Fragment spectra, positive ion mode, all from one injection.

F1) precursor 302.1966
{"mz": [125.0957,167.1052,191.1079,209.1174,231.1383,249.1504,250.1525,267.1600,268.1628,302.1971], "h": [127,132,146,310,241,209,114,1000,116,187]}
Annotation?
Ion C15H28NO5+, likely [M+NH4]+ of C15H24O5; structure open. Confidence 1.00. Observed at 193 s.
Fragment ions: 125.0957 C8H13O+; 191.1079 C12H15O2+; 209.1174 C12H17O3+; 231.1383 C15H19O2+; 267.1600 C15H23O4+
Ranked candidates for C15H24O5 [M+NH4]+: Dihydroartemisinin, CC1CCC2C(C)C(O)OC3OC4(C)CCC1C32OO4 12%; something else 88%

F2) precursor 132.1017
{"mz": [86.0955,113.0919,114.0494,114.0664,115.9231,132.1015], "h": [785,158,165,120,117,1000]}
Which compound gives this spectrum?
Ion C6H14NO2+, likely [M+H]+ of C6H13NO2; structure open. Class: Carboxylic acids and derivatives. Confidence 0.90. Observed at 212 s.
Fragment ions: 86.0955 C5H12N+; 132.1015 precursor
Ranked candidates for C6H13NO2 [M+H]+: Isoleucine, CCC(C)C(N)C(=O)O 26%; Leucine, CC(C)CC(N)C(=O)O 4%; something else 70%

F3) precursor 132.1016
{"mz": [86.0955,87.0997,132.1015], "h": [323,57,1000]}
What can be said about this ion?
Ion C6H14NO2+, likely [M+H]+ of C6H13NO2; structure open. Confidence 0.99. Observed at 222 s.
Fragment ions: 86.0955 C5H12N+; 132.1015 precursor
Ranked candidates for C6H13NO2 [M+H]+: Leucine, CC(C)CC(N)C(=O)O 28%; Isoleucine, CCC(C)C(N)C(=O)O 8%; something else 64%

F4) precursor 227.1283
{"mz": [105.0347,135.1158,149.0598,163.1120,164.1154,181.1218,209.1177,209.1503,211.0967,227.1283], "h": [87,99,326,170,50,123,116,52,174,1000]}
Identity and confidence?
The ion is C12H19O4+. Confidence 0.99. Observed at 223 s.
Fragment ions: 135.1158 C10H15+; 149.0598 C9H9O2+; 163.1120 C11H15O+; 181.1218 C11H17O2+; 209.1177 C12H17O3+; 211.0967 C11H15O4+; 227.1283 precursor

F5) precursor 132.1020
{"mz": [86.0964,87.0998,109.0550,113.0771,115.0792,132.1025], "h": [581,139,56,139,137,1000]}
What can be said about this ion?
Ion C6H14NO2+, likely [M+H]+ of C6H13NO2; structure open. Class: Carboxylic acids and derivatives. Confidence 0.91. Observed at 224 s.
Fragment ions: 86.0964 C5H12N+; 132.1025 precursor
Ranked candidates for C6H13NO2 [M+H]+: Leucine, CC(C)CC(N)C(=O)O 26%; Isoleucine, CCC(C)C(N)C(=O)O 3%; something else 71%

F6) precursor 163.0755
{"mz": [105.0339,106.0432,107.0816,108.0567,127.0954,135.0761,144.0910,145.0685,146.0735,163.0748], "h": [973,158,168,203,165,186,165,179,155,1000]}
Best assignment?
The ion is C10H11O2+. Confidence 0.93. Observed at 231 s.
Fragment ions: 105.0339 C7H5O+; 108.0567 C7H8O+•; 146.0735 C10H10O+•; 163.0748 precursor
Ranked candidates for C10H10O2 [M+H]+: 3-methyl-2,4-benzodioxepine, CC1OC=c2ccccc2=CO1 17%; tricyclo[5.2.1.04,10]dec-8-ene-2,6-dione, O=C1CC2CC(=O)C3C=CC1C23 14%; Benzoylacetone, CC(=O)CC(=O)c1ccccc1 13%; something else 56%

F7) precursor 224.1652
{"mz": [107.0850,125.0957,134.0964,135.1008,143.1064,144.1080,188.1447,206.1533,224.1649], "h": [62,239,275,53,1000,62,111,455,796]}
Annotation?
Ion C13H22NO2+, likely [M+H]+ of C13H21NO2; structure open. Confidence 0.96. Observed at 243 s.
Fragment ions: 107.0850 C8H11+; 125.0957 C8H13O+; 134.0964 C9H12N+; 143.1064 C8H15O2+; 206.1533 C13H20NO+; 224.1649 precursor

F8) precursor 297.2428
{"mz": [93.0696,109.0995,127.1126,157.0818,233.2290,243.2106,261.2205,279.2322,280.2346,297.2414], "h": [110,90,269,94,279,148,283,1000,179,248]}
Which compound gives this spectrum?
The ion is C18H33O3+. Confidence 1.00. Observed at 300 s.
Fragment ions: 93.0696 C7H9+; 127.1126 C8H15O+; 243.2106 C18H27+; 261.2205 C18H29O+; 279.2322 C18H31O2+; 297.2414 precursor

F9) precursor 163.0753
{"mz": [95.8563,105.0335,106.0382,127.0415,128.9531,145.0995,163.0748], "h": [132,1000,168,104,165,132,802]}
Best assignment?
Ion C10H11O2+, likely [M+H]+ of C10H10O2; structure open. Confidence 0.96. Observed at 318 s.
Fragment ions: 105.0335 C7H5O+; 163.0748 precursor
Ranked candidates for C10H10O2 [M+H]+: Benzoylacetone, CC(=O)CC(=O)c1ccccc1 40%; 3-methyl-2,4-benzodioxepine, CC1OC=c2ccccc2=CO1 15%; 1-(7-methoxycyclohepta-1,3,4,6-tetraen-1-yl)ethanone, COC1=CC=C=CC=C1C(C)=O 12%; Allyl benzoate, C=CCOC(=O)c1ccccc1 8%; something else 25%

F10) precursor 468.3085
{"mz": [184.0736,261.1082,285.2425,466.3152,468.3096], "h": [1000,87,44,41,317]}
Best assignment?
The ion is C22H47NO7P+. Confidence 1.00. Observed at 322 s.
Fragment ions: 184.0736 C5H15NO4P+; 261.1082 C8H22O7P+; 285.2425 C17H33O3+; 468.3096 precursor

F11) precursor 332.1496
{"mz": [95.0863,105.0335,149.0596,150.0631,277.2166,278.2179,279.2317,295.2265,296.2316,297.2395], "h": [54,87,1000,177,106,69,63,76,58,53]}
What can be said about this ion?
The ion is C18H22NO5+. Confidence 0.96. Observed at 324 s.
Fragment ions: 95.0863 C7H11+; 105.0335 C7H5O+; 149.0596 C9H9O2+

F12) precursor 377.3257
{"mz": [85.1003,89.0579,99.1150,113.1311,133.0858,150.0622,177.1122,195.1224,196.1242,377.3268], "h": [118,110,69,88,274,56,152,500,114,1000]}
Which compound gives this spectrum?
Ion C21H45O5+, likely [M+H]+ of C21H44O5; structure open. Confidence 0.91. Observed at 407 s.
Fragment ions: 85.1003 C6H13+; 195.1224 C8H19O5+; 377.3268 precursor
Ranked candidates for C21H44O5 [M+H]+: 2-[2-[2-(2-tridecoxyethoxy)ethoxy]ethoxy]ethanol, CCCCCCCCCCCCCOCCOCCOCCOCCO 43%; 2-[2-[2-[2-(11-methyldodecoxy)ethoxy]ethoxy]ethoxy]ethanol, CC(C)CCCCCCCCCCOCCOCCOCCOCCO 5%; something else 52%

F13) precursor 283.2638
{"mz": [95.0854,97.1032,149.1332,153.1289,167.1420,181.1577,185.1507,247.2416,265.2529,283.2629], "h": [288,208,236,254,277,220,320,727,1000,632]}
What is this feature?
Ion C18H35O2+, likely [M+H]+ of C18H34O2; structure open. Confidence 1.00. Observed at 471 s.
Fragment ions: 95.0854 C7H11+; 149.1332 C11H17+; 167.1420 C11H19O+; 181.1577 C12H21O+; 247.2416 C18H31+; 265.2529 C18H33O+; 283.2629 precursor

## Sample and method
Organism or sample type: Homo sapiens
MS platform: maXis
Preparation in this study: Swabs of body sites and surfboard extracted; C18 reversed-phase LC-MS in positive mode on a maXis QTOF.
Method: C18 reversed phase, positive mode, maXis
Material: skin swab: Ear
Study: Surferbiome Ireland
